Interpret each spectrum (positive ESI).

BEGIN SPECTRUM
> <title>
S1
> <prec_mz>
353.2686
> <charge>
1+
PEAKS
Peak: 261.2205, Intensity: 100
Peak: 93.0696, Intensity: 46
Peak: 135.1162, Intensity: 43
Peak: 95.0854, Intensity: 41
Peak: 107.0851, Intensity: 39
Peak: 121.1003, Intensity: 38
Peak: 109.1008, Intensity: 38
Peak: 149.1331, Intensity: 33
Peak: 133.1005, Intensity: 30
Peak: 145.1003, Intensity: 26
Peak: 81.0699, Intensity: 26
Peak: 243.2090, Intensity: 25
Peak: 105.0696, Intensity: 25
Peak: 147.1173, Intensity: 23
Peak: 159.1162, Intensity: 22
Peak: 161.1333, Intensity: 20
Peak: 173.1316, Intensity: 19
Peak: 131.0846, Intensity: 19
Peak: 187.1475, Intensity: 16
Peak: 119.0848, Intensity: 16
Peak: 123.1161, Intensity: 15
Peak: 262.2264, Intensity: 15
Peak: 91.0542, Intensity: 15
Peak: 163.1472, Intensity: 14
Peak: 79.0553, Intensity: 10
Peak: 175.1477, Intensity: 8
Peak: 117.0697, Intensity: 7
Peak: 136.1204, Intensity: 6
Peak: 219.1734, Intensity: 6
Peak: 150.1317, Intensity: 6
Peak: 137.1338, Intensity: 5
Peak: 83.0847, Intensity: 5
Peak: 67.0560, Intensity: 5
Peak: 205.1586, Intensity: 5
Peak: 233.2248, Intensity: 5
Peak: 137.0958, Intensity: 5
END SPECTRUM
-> The ion is C21H37O4+. Class: Fatty Acyls. (p = 1.00). Retention 6.8 min.
Peak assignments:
- 79.0553: C6H7+
- 81.0699: C6H9+
- 83.0847: C6H11+
- 91.0542: C7H7+
- 93.0696: C7H9+
- 95.0854: C7H11+
- 105.0696: C8H9+
- 107.0851: C8H11+
- 109.1008: C8H13+
- 117.0697: C9H9+
- 119.0848: C9H11+
- 121.1003: C9H13+
- 123.1161: C9H15+
- 131.0846: C10H11+
- 133.1005: C10H13+
- 135.1162: C10H15+
- 137.0958: C9H13O+
- 145.1003: C11H13+
- 147.1173: C11H15+
- 149.1331: C11H17+
- 159.1162: C12H15+
- 161.1333: C12H17+
- 163.1472: C12H19+
- 173.1316: C13H17+
- 175.1477: C13H19+
- 187.1475: C14H19+
- 205.1586: C14H21O+
- 219.1734: C15H23O+
- 233.2248: C17H29+
- 243.2090: C18H27+
- 261.2205: C18H29O+

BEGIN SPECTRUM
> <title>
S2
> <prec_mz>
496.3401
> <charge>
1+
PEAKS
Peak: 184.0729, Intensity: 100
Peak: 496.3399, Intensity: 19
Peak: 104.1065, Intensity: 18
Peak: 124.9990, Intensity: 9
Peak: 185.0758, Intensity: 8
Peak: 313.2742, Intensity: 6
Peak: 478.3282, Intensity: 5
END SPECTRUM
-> LPC 16:0, C24H50NO7P, [M+H]+; lysophosphatidylcholine by its class-specific fragments. Retention 7.0 min.
Peak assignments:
- 104.1065: C5H14NO+
- 124.9990: C2H6O4P+
- 184.0729: C5H15NO4P+
- 313.2742: C19H37O3+
- 478.3282: C24H49NO6P+
- 496.3399: C24H51NO7P+ (precursor)

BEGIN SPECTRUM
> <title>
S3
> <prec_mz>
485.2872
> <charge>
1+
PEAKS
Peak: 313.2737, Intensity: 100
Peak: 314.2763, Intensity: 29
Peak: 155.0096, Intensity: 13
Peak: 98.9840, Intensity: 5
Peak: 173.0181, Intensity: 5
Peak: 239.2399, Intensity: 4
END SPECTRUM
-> [M+H]+ of LPG 16:0, C22H45O9P; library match, given at the level the spectrum supports. Compound class: lysophosphatidylglycerol. Retention 7.0 min.
Peak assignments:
- 155.0096: C3H8O5P+
- 313.2737: C19H37O3+

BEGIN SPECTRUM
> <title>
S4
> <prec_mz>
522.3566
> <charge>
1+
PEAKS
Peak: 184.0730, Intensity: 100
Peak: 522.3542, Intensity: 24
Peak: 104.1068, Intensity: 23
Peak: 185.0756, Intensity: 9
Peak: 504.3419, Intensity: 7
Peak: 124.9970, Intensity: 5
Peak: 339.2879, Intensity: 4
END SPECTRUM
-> Fragments are those of a lysophosphatidylcholine. Mass fits LPC 18:1, C26H52NO7P, as [M+H]+. Double-bond position and branching are not determined. Retention 7.2 min.
Peak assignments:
- 104.1068: C5H14NO+
- 184.0730: C5H15NO4P+
- 339.2879: C21H39O3+
- 504.3419: C26H51NO6P+
- 522.3542: C26H53NO7P+ (precursor)

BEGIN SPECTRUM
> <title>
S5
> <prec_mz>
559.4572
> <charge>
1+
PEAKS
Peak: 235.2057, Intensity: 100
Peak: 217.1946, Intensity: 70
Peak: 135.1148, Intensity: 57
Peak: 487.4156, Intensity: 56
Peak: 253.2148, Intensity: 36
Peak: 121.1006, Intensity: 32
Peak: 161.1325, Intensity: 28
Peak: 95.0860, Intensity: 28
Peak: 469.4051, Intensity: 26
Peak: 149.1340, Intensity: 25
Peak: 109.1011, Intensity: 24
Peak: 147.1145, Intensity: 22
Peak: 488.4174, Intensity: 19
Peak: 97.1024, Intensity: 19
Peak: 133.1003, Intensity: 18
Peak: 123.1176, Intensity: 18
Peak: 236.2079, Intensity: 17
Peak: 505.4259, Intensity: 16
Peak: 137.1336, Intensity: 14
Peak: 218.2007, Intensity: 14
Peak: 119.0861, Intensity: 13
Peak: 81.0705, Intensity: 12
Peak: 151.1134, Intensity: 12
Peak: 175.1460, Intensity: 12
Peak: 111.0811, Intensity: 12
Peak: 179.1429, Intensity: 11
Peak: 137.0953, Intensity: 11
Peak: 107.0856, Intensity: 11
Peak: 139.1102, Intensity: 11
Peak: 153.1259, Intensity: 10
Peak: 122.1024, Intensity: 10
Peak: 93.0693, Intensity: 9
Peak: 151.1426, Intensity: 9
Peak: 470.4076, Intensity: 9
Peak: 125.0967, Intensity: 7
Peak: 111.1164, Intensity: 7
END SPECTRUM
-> Ion C32H63O7+, likely [M+H]+ of C32H62O7; structure open. (p = 0.94). Retention 7.4 min.
Candidates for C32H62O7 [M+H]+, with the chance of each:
- O=C(O)CCCCCCCCC(O)CCCCCCOC(=O)CCCCCCCCC(O)CCCCCCO, p=17%
- O=C(O)CCCCCCCCC(CCCCCCO)OC(=O)CCCCCCCCC(O)CCCCCCO, p=6%
- none of these, p=77%
Peak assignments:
- 81.0705: C6H9+
- 93.0693: C7H9+
- 95.0860: C7H11+
- 107.0856: C8H11+
- 109.1011: C8H13+
- 111.0811: C7H11O+
- 111.1164: C8H15+
- 119.0861: C9H11+
- 121.1006: C9H13+
- 123.1176: C9H15+
- 125.0967: C8H13O+
- 133.1003: C10H13+
- 137.0953: C9H13O+
- 139.1102: C9H15O+
- 153.1259: C10H17O+
- 161.1325: C12H17+
- 179.1429: C12H19O+
- 217.1946: C16H25+
- 235.2057: C16H27O+
- 253.2148: C16H29O2+
- 469.4051: C32H53O2+
- 487.4156: C32H55O3+
- 505.4259: C32H57O4+

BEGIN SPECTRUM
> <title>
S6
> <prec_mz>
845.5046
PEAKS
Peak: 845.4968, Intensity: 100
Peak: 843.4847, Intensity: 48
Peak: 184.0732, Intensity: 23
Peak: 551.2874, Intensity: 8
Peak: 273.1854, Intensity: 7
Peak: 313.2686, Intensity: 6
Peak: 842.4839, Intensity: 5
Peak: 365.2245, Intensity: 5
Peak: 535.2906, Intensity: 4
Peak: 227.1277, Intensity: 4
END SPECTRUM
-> No annotation. Retention 7.6 min.

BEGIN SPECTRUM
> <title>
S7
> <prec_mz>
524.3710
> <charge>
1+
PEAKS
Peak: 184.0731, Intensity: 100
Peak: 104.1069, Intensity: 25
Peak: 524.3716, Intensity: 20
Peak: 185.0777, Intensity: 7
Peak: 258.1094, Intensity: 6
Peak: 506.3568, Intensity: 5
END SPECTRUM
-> [M+H]+ of LPC 18:0, C26H54NO7P (rule-based lipid annotation). The spectrum gives chain length, not branching or attachment site. Retention 7.7 min.
Peak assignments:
- 104.1069: C5H14NO+
- 184.0731: C5H15NO4P+
- 258.1094: C8H21NO6P+
- 506.3568: C26H53NO6P+
- 524.3716: C26H55NO7P+ (precursor)

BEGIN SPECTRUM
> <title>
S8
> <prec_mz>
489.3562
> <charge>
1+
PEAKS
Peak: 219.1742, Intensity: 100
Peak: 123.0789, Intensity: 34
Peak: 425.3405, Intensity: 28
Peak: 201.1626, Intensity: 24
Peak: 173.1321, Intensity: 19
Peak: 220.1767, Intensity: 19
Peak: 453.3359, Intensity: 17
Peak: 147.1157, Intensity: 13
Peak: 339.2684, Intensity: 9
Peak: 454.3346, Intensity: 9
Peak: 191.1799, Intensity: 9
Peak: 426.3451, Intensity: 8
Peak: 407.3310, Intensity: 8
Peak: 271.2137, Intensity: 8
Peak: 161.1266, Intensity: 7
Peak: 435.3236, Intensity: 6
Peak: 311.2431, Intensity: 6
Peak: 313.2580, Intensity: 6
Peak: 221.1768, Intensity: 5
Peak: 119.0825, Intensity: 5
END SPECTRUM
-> The ion is C30H49O5+. (p = 0.99). Retention 7.8 min.
Candidates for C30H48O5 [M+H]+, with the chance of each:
- euscaphic acid, CC1CCC2(C(=O)O)CCC3(C)C(=CCC4C5(C)CC(O)C(O)C(C)(C)C5CCC43C)C2C1(C)O, p=16%
- CC(CC(O)C(C)(C)C(=O)O)C1=C2CC(O)C3C4(C)CCC(=O)C(C)(C)C4CCC3(C)C2(C)CC1, p=10%
- CC1(C)CCC2(C(=O)O)CCC3(C)C4(C)CCC5C(C)(C)C(O)CCC5(C)C4C(=O)CC3(O)C2C1, p=4%
- none of these, p=70%
Peak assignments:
- 123.0789: C8H11O+
- 147.1157: C11H15+
- 173.1321: C13H17+
- 191.1799: C14H23+
- 201.1626: C15H21+
- 219.1742: C15H23O+
- 339.2684: C24H35O+
- 407.3310: C29H43O+
- 425.3405: C29H45O2+
- 435.3236: C30H43O2+
- 453.3359: C30H45O3+

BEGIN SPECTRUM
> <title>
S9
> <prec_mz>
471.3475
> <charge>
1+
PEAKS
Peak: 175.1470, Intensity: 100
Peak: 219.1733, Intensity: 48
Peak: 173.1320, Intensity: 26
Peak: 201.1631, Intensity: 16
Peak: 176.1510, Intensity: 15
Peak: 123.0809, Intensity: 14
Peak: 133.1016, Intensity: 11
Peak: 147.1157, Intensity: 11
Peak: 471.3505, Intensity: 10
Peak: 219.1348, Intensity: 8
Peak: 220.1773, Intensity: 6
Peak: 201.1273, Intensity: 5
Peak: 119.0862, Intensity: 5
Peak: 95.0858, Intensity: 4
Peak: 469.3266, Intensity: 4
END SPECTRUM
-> The ion is C30H47O4+. Class: Prenol lipids. (p = 0.99). Retention 7.8 min.
Peak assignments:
- 95.0858: C7H11+
- 119.0862: C9H11+
- 123.0809: C8H11O+
- 133.1016: C10H13+
- 147.1157: C11H15+
- 173.1320: C13H17+
- 175.1470: C13H19+
- 201.1273: C14H17O+
- 201.1631: C15H21+
- 219.1733: C15H23O+
- 471.3505: C30H47O4+ (precursor)

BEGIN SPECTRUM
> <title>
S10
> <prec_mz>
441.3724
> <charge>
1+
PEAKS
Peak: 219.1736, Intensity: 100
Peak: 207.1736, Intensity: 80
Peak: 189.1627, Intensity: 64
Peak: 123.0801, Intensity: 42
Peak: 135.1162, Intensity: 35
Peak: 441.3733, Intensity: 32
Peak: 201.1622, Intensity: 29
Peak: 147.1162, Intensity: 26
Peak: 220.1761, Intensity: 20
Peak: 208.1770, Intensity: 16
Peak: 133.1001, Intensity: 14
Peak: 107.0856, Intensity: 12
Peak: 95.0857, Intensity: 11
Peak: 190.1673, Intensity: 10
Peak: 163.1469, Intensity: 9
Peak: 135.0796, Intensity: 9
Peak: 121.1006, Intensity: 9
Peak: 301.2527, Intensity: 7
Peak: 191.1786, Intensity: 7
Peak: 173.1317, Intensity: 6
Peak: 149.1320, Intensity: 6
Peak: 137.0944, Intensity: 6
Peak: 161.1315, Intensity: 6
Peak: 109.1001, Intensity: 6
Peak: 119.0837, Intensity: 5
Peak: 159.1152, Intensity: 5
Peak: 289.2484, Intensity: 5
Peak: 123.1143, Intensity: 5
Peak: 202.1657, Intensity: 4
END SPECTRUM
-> The ion is C30H49O2+. (p = 1.00). Retention 8.9 min.
Peak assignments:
- 95.0857: C7H11+
- 107.0856: C8H11+
- 109.1001: C8H13+
- 121.1006: C9H13+
- 123.0801: C8H11O+
- 133.1001: C10H13+
- 135.0796: C9H11O+
- 135.1162: C10H15+
- 147.1162: C11H15+
- 149.1320: C11H17+
- 159.1152: C12H15+
- 161.1315: C12H17+
- 163.1469: C12H19+
- 173.1317: C13H17+
- 189.1627: C14H21+
- 191.1786: C14H23+
- 201.1622: C15H21+
- 207.1736: C14H23O+
- 219.1736: C15H23O+
- 301.2527: C21H33O+
- 441.3733: C30H49O2+ (precursor)

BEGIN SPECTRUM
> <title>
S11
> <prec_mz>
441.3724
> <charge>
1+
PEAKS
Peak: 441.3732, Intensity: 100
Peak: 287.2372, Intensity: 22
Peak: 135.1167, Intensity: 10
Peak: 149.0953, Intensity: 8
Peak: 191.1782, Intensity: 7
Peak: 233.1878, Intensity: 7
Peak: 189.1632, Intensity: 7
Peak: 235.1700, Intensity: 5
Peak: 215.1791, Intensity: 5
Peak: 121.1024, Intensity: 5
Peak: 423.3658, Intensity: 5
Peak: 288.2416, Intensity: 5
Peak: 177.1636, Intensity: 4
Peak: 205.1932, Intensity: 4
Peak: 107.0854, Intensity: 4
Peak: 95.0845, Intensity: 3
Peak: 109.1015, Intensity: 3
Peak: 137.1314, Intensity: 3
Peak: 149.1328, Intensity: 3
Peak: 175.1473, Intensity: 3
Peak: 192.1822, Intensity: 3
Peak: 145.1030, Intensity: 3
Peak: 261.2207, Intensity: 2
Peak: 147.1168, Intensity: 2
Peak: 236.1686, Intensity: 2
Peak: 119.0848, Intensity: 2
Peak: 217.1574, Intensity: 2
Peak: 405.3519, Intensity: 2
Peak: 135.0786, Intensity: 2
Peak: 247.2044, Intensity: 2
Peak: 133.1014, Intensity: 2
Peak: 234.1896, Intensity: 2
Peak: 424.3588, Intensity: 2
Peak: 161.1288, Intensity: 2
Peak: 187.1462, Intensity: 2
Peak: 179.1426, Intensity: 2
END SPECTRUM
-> [M+H]+ of C30H48O2. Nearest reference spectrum 11-oxo-alpha-amyrin, CC1CCC2(C)CCC3(C)C(=CC(=O)C4C5(C)CCC(O)C(C)(C)C5CCC43C)C2C1C; the fit is partial, so an isomer is as likely. Compound class: Lipids and lipid-like molecules / Prenol lipids. Retention 9.4 min.
Peak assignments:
- 95.0845: C7H11+
- 107.0854: C8H11+
- 109.1015: C8H13+
- 119.0848: C9H11+
- 133.1014: C10H13+
- 135.1167: C10H15+
- 137.1314: C10H17+
- 147.1168: C11H15+
- 149.0953: C10H13O+
- 149.1328: C11H17+
- 175.1473: C13H19+
- 177.1636: C13H21+
- 187.1462: C14H19+
- 189.1632: C14H21+
- 191.1782: C14H23+
- 215.1791: C16H23+
- 233.1878: C16H25O+
- 235.1700: C15H23O2+
- 247.2044: C17H27O+
- 287.2372: C20H31O+
- 441.3732: C30H49O2+ (precursor)

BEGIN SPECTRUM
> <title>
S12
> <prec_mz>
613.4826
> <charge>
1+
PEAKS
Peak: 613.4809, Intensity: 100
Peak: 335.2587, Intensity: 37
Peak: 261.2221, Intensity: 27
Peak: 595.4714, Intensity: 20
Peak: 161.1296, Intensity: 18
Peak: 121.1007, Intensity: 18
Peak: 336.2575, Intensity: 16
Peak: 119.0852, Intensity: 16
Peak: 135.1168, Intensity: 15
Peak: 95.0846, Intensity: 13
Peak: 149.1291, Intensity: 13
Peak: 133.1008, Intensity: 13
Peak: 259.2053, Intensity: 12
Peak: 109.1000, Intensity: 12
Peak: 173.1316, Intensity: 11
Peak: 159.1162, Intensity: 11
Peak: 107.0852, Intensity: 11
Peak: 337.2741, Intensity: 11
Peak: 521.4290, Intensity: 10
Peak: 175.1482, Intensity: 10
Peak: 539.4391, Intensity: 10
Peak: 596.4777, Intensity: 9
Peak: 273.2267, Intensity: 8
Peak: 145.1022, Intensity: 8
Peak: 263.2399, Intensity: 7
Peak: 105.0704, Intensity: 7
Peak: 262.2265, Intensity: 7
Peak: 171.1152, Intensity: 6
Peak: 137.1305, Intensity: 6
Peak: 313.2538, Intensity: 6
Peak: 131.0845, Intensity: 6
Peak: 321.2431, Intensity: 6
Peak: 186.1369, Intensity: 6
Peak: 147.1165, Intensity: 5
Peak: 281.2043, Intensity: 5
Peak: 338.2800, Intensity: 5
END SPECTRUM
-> Ion C39H65O5+, likely [M+H]+ of C39H64O5; structure open. Class: Glycerolipids. (p = 0.92). Retention 9.5 min.
Peak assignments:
- 95.0846: C7H11+
- 105.0704: C8H9+
- 107.0852: C8H11+
- 109.1000: C8H13+
- 119.0852: C9H11+
- 121.1007: C9H13+
- 131.0845: C10H11+
- 133.1008: C10H13+
- 135.1168: C10H15+
- 147.1165: C11H15+
- 159.1162: C12H15+
- 171.1152: C13H15+
- 173.1316: C13H17+
- 175.1482: C13H19+
- 259.2053: C18H27O+
- 261.2221: C18H29O+
- 313.2538: C22H33O+
- 321.2431: C20H33O3+
- 335.2587: C21H35O3+
- 337.2741: C21H37O3+
- 595.4714: C39H63O4+
- 613.4809: C39H65O5+ (precursor)

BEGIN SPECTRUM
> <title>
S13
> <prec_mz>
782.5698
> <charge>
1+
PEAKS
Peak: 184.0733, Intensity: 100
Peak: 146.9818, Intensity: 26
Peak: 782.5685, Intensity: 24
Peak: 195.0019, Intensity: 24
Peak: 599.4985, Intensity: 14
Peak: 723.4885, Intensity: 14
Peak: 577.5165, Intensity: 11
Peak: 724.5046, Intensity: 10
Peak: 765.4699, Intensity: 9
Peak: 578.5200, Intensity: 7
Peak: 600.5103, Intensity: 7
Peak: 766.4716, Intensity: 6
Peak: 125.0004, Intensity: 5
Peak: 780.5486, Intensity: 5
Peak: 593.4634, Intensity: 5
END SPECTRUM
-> The ion is C42H82NNaO8P+. Class: Glycerophospholipids. (p = 0.97). Retention 9.9 min.
Peak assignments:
- 146.9818: C2H5NaO4P+
- 195.0019: C3H9NaO6P+
- 723.4885: C39H73NaO8P+
- 782.5685: C42H82NNaO8P+ (precursor)

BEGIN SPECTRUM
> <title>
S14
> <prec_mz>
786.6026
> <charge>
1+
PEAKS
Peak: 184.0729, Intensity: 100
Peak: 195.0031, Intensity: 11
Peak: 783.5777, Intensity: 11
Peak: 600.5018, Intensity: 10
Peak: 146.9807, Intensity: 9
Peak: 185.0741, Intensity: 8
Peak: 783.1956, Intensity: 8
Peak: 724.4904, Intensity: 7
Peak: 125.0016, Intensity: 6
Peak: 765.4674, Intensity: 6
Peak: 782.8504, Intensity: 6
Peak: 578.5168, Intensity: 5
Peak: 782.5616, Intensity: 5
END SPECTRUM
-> The ion is C44H85NO8P+. Class: Glycerophospholipids. (p = 0.99). Retention 10.0 min.
Peak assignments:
- 184.0729: C5H15NO4P+

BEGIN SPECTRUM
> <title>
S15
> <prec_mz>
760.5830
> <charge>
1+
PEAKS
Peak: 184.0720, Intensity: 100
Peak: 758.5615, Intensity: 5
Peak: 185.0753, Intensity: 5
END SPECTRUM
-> [M+H]+ of PC 34:1, C42H82NO8P (rule-based lipid annotation). Sum composition; the individual chains are not resolved. Retention 10.4 min.
Peak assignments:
- 184.0720: C5H15NO4P+

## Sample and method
Sample origin: Camellia sinensis
Acquired on: maXis
Preparation in this study: Tea brewed in hot water or dry leaves extracted in ethanol-water (FoodOmics protocol); C18 reversed-phase UHPLC, Bruker maXis Impact HD, ESI positive mode, MS and MS/MS.
This injection: method: C18 RP-UHPLC, maXis Impact HD, ESI positive; brand: Numi; extract: ethanol-water (19:1); material: dry tea leaves; strain: White tea; treatment: no brewing (dry leaves)
Title: Sytem wide MS class 2018 Food group 5 tea
Keywords: tea, food, GFOP
